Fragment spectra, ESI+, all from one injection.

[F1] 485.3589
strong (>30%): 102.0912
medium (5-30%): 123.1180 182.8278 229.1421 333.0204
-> Ion formula C26H49N2O6+; adduct and structure open. (p = 0.91). Retention time: 1.1 min.
Structure candidates for C26H48N2O6 [M+H]+, most likely first: 0.23 CC1(C)CC(OC(=O)CCC(=O)OC2CC(C)(C)N(CCO)C(C)(C)C2)CC(C)(C)N1CCO; 0.09 CC(O)N1C(C)(C)CC(OC(=O)CCC(=O)OC2CC(C)(C)N(C(C)O)C(C)(C)C2)CC1(C)C; 0.08 CCON1C(C)(C)CC(OC(=O)CCC(=O)OC2CC(C)(C)N(OCC)C(C)(C)C2)CC1(C)C; 0.08 CC1(C)CC(C(CC(=O)O)(C(=O)O)C2CC(C)(C)N(CCO)C(C)(C)C2)CC(C)(C)N1CCO; 0.52 something else
Peak formulas, by exact mass: m/z 102.0912 C5H12NO+; m/z 229.1421 C12H21O4+

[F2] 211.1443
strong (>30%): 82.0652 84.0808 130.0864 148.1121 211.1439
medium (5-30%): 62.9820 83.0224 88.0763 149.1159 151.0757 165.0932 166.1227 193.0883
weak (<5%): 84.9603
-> Ion formula C11H19N2O2+; adduct and structure open. Likely class: Carboxylic acids and derivatives. (p = 1.00). Retention time: 1.4 min.
Structure candidates for C11H18N2O2 [M+H]+, most likely first: 0.11 NC(CCCCNC1=CC=CC1)C(=O)O (in silico); 0.06 NC(CCCCN1C=CC=CC1)C(=O)O (in silico); 0.83 something else
Peak formulas, by exact mass: m/z 82.0652 C5H8N+; m/z 84.0808 C5H10N+; m/z 88.0763 C4H10NO+; m/z 130.0864 C6H12NO2+; m/z 148.1121 C10H14N+; m/z 151.0757 C9H11O2+; m/z 166.1227 C10H16NO+; m/z 211.1439 C11H19N2O2+ (precursor)

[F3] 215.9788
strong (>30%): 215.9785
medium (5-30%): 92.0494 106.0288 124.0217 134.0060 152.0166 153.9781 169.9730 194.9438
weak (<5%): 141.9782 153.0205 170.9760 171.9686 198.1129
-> Neutral formula C7H5NO3S2 ([M+H]+); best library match 2-Benzothiazolesulfonic acid, SMILES O=S(=O)(O)c1nc2ccccc2s1. Regioisomers cannot be ruled out by MS2. Belongs to Organoheterocyclic compounds / Benzothiazoles. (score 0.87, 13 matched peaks). Retention time: 1.7 min.
Peak formulas, by exact mass: m/z 92.0494 C6H6N+; m/z 106.0288 C6H4NO+; m/z 124.0217 C6H6NS+; m/z 134.0060 C7H4NS+; m/z 141.9782 C5H4NS2+; m/z 152.0166 C7H6NOS+; m/z 153.9781 C6H4NS2+; m/z 169.9730 C6H4NOS2+; m/z 215.9785 C7H6NO3S2+ (precursor)

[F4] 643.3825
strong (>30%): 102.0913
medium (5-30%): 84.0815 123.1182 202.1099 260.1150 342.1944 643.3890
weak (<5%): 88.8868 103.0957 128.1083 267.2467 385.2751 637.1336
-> Unknown. Retention time: 1.8 min.

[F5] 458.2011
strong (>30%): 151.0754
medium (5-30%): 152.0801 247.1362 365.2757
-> Ion formula C21H32NO10+; adduct and structure open. Likely class: Organooxygen compounds. (p = 0.99). Retention time: 2.4 min.
Peak formulas, by exact mass: m/z 151.0754 C9H11O2+; m/z 247.1362 C18H17N+•

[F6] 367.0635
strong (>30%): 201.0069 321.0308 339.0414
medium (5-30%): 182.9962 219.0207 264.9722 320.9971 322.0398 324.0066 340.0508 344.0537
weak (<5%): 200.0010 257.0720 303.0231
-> No annotation. Retention time: 2.8 min.

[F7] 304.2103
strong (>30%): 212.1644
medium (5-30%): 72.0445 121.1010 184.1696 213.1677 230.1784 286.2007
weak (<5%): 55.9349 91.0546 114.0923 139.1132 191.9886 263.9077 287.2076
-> Likely formula C15H29NO5 ([M+H]+, ion C15H30NO5+). (p = 0.99). Retention time: 3.0 min.
Structure candidates for C15H29NO5 [M+H]+, most likely first: 0.21 CN(C)C(=O)CCCCCCCCC(=O)OCC(O)CO (in silico); 0.79 something else
Peak formulas, by exact mass: m/z 72.0445 C3H6NO+; m/z 121.1010 C9H13+; m/z 184.1696 C11H22NO+; m/z 212.1644 C12H22NO2+; m/z 286.2007 C15H28NO4+

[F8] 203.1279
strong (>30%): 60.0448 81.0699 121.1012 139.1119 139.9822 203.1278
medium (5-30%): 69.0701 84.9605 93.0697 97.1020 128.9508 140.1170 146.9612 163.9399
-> Likely formula C10H18O4 ([M+H]+, ion C10H19O4+). (p = 0.97). Retention time: 3.1 min.
Peak formulas, by exact mass: m/z 69.0701 C5H9+; m/z 81.0699 C6H9+; m/z 93.0697 C7H9+; m/z 97.1020 C7H13+; m/z 121.1012 C9H13+; m/z 139.1119 C9H15O+; m/z 203.1278 C10H19O4+ (precursor)

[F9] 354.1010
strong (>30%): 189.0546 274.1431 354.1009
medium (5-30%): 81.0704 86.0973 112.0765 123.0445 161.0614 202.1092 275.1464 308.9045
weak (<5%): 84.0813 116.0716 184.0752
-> Likely formula C16H19NO6S ([M+H]+, ion C16H20NO6S+). (p = 0.94). Retention time: 3.3 min.
Structure candidates for C16H19NO6S [M+H]+, most likely first: 0.08 O=C(C=CC=Cc1ccc(O)c(OS(=O)(=O)O)c1)N1CCCCC1 (in silico); 0.07 O=C(C=CC=Cc1ccc(OS(=O)(=O)O)c(O)c1)N1CCCCC1 (in silico); 0.85 something else
Peak formulas, by exact mass: m/z 81.0704 C6H9+; m/z 84.0813 C5H10N+; m/z 86.0973 C5H12N+; m/z 112.0765 C6H10NO+; m/z 123.0445 C7H7O2+; m/z 184.0752 C12H10NO+; m/z 189.0546 C11H9O3+; m/z 274.1431 C16H20NO3+; m/z 354.1009 C16H20NO6S+ (precursor)

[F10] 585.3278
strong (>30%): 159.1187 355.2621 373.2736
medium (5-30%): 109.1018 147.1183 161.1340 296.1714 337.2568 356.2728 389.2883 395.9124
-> Ion formula C30H49O11+; adduct and structure open. Likely class: Steroids and steroid derivatives. (p = 0.99). Retention time: 3.7 min.
Structure candidates for C30H48O11 [M+H]+, most likely first: 0.08 hyocholate 6-O-(beta-glucuronate), CC(CCC(=O)O)C1CCC2C3C(O)C(OC4OC(C(=O)O)C(O)C(O)C4O)C4CC(O)CCC4(C)C3CCC12C; 0.06 CC(CCC(=O)O)C1CCC2C3C(OC4OC(C(=O)O)C(O)C(O)C4O)C(O)C4CC(O)CCC4(C)C3CCC12C; 0.86 something else
Peak formulas, by exact mass: m/z 109.1018 C8H13+; m/z 337.2568 C17H37O6+; m/z 355.2621 C24H35O2+; m/z 356.2728 C24H36O2+•; m/z 373.2736 C24H37O3+; m/z 389.2883 C21H41O6+

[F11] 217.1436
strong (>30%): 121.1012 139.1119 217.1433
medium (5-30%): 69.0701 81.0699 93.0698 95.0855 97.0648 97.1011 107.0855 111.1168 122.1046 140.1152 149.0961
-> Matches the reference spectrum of 10-Methoxy-10-oxodecanoic acid. Formula C11H20O4, ion [M+H]+, structure COC(=O)CCCCCCCCC(=O)O. Class: Organic acids and derivatives / Hydroxy acids and derivatives. Retention time: 3.9 min.
Peak formulas, by exact mass: m/z 69.0701 C5H9+; m/z 81.0699 C6H9+; m/z 93.0698 C7H9+; m/z 95.0855 C7H11+; m/z 97.0648 C6H9O+; m/z 97.1011 C7H13+; m/z 107.0855 C8H11+; m/z 111.1168 C8H15+; m/z 121.1012 C9H13+; m/z 139.1119 C9H15O+; m/z 149.0961 C10H13O+; m/z 217.1433 C11H21O4+ (precursor)

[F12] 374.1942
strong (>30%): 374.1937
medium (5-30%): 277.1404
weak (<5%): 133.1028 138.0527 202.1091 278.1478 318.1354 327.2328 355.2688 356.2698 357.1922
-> Likely formula C19H29NO5 ([M+Na]+, ion C19H29NNaO5+). Likely class: Carboxylic acids and derivatives. (p = 0.93). Retention time: 3.9 min.
Peak formulas, by exact mass: m/z 138.0527 C5H9NNaO2+; m/z 277.1404 C14H22NaO4+; m/z 374.1937 C19H29NNaO5+ (precursor)

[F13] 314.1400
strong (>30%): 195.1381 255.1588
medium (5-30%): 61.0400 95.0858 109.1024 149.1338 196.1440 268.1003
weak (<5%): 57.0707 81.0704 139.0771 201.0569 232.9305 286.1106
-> Unassigned. Retention time: 4.0 min.

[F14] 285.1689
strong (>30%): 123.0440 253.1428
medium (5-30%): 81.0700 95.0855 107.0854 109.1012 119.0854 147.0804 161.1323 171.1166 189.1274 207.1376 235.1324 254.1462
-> Likely formula C15H24O5 ([M+H]+, ion C15H25O5+). (p = 0.97). Retention time: 4.2 min.
Peak formulas, by exact mass: m/z 81.0700 C6H9+; m/z 95.0855 C7H11+; m/z 107.0854 C8H11+; m/z 109.1012 C8H13+; m/z 119.0854 C9H11+; m/z 123.0440 C7H7O2+; m/z 147.0804 C10H11O+; m/z 161.1323 C12H17+; m/z 171.1166 C13H15+; m/z 189.1274 C13H17O+; m/z 207.1376 C13H19O2+; m/z 235.1324 C14H19O3+; m/z 253.1428 C14H21O4+

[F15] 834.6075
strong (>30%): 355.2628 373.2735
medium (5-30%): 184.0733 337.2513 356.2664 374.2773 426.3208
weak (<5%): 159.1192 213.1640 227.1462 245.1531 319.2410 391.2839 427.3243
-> Ion formula C48H84NO10+; adduct and structure open. (p = 0.95). Retention time: 4.3 min.
Peak formulas, by exact mass: m/z 245.1531 C16H21O2+; m/z 337.2513 C24H33O+; m/z 355.2628 C24H35O2+; m/z 373.2735 C24H37O3+; m/z 426.3208 C24H44NO5+

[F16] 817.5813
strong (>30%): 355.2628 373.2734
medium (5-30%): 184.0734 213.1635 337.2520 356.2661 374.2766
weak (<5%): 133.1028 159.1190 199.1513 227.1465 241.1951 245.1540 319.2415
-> Ion formula C48H81O10+; adduct and structure open. Likely class: Steroids and steroid derivatives. (p = 1.00). Retention time: 4.3 min.
Structure candidates for C24H40O5 [2M+H]+, most likely first: 0.30 cholic acid, CC(CCC(=O)O)C1CCC2C3C(O)CC4CC(O)CCC4(C)C3CC(O)C12C; 0.70 something else
Peak formulas, by exact mass: m/z 184.0734 C9H12O4+•; m/z 213.1635 C16H21+; m/z 245.1540 C16H21O2+; m/z 337.2520 C24H33O+; m/z 355.2628 C24H35O2+; m/z 373.2734 C24H37O3+

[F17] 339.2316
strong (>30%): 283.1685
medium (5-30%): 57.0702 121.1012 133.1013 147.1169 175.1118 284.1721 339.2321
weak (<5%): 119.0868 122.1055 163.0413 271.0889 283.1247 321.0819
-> Ion formula C23H31O2+; adduct and structure open. (p = 0.92). Retention time: 4.3 min.
Peak formulas, by exact mass: m/z 57.0702 C4H9+; m/z 121.1012 C9H13+; m/z 133.1013 C10H13+; m/z 147.1169 C11H15+; m/z 175.1118 C12H15O+; m/z 283.1685 C19H23O2+; m/z 339.2321 C23H31O2+ (precursor)

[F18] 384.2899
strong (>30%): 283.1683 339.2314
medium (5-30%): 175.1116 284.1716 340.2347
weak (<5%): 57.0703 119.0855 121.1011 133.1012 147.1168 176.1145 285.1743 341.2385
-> Ion formula C25H38NO2+; adduct and structure open. Likely class: Benzene and substituted derivatives. (p = 0.97). Retention time: 4.5 min.
Peak formulas, by exact mass: m/z 121.1011 C9H13+; m/z 147.1168 C11H15+; m/z 175.1116 C12H15O+; m/z 283.1683 C19H23O2+; m/z 339.2314 C23H31O2+

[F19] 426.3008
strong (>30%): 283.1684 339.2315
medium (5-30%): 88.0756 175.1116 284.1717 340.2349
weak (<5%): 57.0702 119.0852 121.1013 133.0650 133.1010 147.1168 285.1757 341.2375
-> Ion formula C27H40NO3+; adduct and structure open. Likely class: Benzene and substituted derivatives. (p = 0.99). Retention time: 4.5 min.
Peak formulas, by exact mass: m/z 88.0756 C4H10NO+; m/z 175.1116 C12H15O+; m/z 283.1684 C19H23O2+; m/z 339.2315 C23H31O2+

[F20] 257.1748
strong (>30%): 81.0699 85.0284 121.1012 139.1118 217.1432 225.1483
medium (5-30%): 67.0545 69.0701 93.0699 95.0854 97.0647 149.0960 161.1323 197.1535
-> Likely formula C14H24O4 ([M+H]+, ion C14H25O4+). (p = 0.93). Retention time: 4.7 min.
Peak formulas, by exact mass: m/z 67.0545 C5H7+; m/z 69.0701 C5H9+; m/z 81.0699 C6H9+; m/z 85.0284 C4H5O2+; m/z 93.0699 C7H9+; m/z 95.0854 C7H11+; m/z 97.0647 C6H9O+; m/z 121.1012 C9H13+; m/z 139.1118 C9H15O+; m/z 161.1323 C12H17+; m/z 197.1535 C12H21O2+; m/z 217.1432 C11H21O4+; m/z 225.1483 C13H21O3+

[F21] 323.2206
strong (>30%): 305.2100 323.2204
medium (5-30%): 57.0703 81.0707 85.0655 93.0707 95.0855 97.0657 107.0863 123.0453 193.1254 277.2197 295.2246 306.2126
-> Ion formula C19H31O4+; adduct and structure open. (p = 0.99). Retention time: 4.7 min.
Peak formulas, by exact mass: m/z 57.0703 C4H9+; m/z 81.0707 C6H9+; m/z 85.0655 C5H9O+; m/z 93.0707 C7H9+; m/z 95.0855 C7H11+; m/z 97.0657 C6H9O+; m/z 107.0863 C8H11+; m/z 305.2100 C19H29O3+; m/z 323.2204 C19H31O4+ (precursor)

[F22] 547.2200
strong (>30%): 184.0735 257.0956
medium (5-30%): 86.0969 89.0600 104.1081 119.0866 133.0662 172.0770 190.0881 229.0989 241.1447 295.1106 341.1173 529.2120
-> Formula C27H27FN8O4 ([M+H]+), rings plus double bonds: 18. No structure assigned. Retention time: 4.7 min.
Peak formulas, by exact mass: m/z 86.0969 C5H12N+; m/z 119.0866 C6H12FO+; m/z 133.0662 C6H10FO2+; m/z 172.0770 C8H11FNO2+; m/z 190.0881 C8H13FNO3+; m/z 229.0989 C10H14FN2O3+; m/z 529.2120 C27H26FN8O3+

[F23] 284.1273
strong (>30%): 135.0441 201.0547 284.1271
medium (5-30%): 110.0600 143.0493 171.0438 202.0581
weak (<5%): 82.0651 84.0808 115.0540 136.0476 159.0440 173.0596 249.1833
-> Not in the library, but it fragments like Piperine (O=C(C=CC=Cc1ccc2c(c1)OCO2)N1CCCCC1) offset by -2.0157 = -H2. Formula C17H17NO3, [M+H]+. Probably two fewer hydrogens (one more ring or double bond); the site is not known. Treat the relationship as a lead only. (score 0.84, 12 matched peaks). Retention time: 4.8 min.
Peak formulas, by exact mass: m/z 82.0651 C5H8N+; m/z 84.0808 C5H10N+; m/z 110.0600 C6H8NO+; m/z 115.0540 C9H7+; m/z 135.0441 C8H7O2+; m/z 143.0493 C10H7O+; m/z 159.0440 C10H7O2+; m/z 171.0438 C11H7O2+; m/z 173.0596 C11H9O2+; m/z 201.0547 C12H9O3+; m/z 284.1271 C17H18NO3+ (precursor)

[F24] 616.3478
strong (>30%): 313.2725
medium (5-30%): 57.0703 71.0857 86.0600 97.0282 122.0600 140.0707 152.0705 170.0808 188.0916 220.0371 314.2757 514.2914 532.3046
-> Likely formula C27H54NO12P ([M+H]+, ion C27H55NO12P+). Likely class: Glycerophospholipids. (p = 0.97). Retention time: 5.0 min.
Peak formulas, by exact mass: m/z 57.0703 C4H9+; m/z 71.0857 C5H11+; m/z 86.0600 C4H8NO+; m/z 97.0282 C5H5O2+; m/z 122.0600 C7H8NO+; m/z 140.0707 C7H10NO2+; m/z 152.0705 C8H10NO2+; m/z 170.0808 C8H12NO3+; m/z 188.0916 C8H14NO4+; m/z 220.0371 C7H11NO5P+; m/z 313.2725 C19H37O3+; m/z 514.2914 C26H45NO7P+; m/z 532.3046 C26H47NO8P+

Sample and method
Organism or sample type: Homo sapiens
Mass spectrometer: Q Exactive
Preparation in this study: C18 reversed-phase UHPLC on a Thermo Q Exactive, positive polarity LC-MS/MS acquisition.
Method: C18 RP-UHPLC, positive mode, Q Exactive
Material: blood plasma
Title: ONR HumanStudy
